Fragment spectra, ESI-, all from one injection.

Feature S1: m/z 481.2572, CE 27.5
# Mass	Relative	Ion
78.959	47	O3P-
96.970	4
152.996	61	C3H6O5P-
171.007	18	C3H8O6P-
227.033	4
245.043	100	C6H14O8P-
246.046	3
253.217	66	C16H29O2-
254.221	4
481.257	39	precursor
LPG 16:1, C22H43O9P, [M-H]-; lysophosphatidylglycerol by its class-specific fragments.

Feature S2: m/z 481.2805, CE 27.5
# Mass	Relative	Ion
59.014	100	C2H3O2-
71.014	4	C3H3O2-
73.029	1
85.030	1
89.024	5	C3H5O3-
101.024	3
113.025	2
119.035	1
295.097	3
C26H41O8-; most likely C26H42O8 as [M-H]-. No structure assigned. (p = 0.95).

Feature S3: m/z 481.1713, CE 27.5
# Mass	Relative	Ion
61.988	2
136.016	2
213.056	11	C13H9O3-
241.051	58	C14H9O4-
242.055	4
256.074	43	C15H12O4-•
257.078	3
271.097	100	C16H15O4-
272.101	9
319.118	18	C17H19O6-
C23H29O11-; most likely C23H30O11 as [M-H]-. No structure assigned. Likely class: Stilbenes. (p = 0.92).
Chance of each structure for C23H30O11 [M-H]-: COc1cc(C(CO)C(O)c2ccc(OC3OC(CO)C(O)C(O)C3O)c(OC)c2)ccc1O (0.19); COc1cc(C(O)C(CO)c2ccc(OC3OC(CO)C(O)C(O)C3O)c(OC)c2)ccc1O (in silico) (0.07); other (0.74)

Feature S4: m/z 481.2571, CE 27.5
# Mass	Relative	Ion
78.959	41	O3P-
96.970	3
152.996	62	C3H6O5P-
171.006	18	C3H8O6P-
227.033	3
245.043	100	C6H14O8P-
246.047	4
253.217	62	C16H29O2-
254.221	4
481.257	33	precursor
Level 3: LPG 16:1 | C22H43O9P | [M-H]-.

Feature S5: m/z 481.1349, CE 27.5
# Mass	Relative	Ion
108.022	20	C6H4O2-•
123.045	16	C7H7O2-
149.024	28	C8H5O3-
150.032	65	C8H6O3-•
152.012	44	C7H4O4-•
165.056	79	C9H9O3-
167.035	100	C8H7O4-
195.066	45	C10H11O4-
315.088	49	C17H15O6-
363.108	35	C18H19O8-
C22H25O12-; most likely C22H26O12 as [M-H]-. No structure assigned. (p = 0.85).

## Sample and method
Species named by the depositors: Euonymus alatus
Mass spectrometer: Q Exactive
Project: Reference metabolome of Euonymus alatus, several tissues, redundant spectra removed
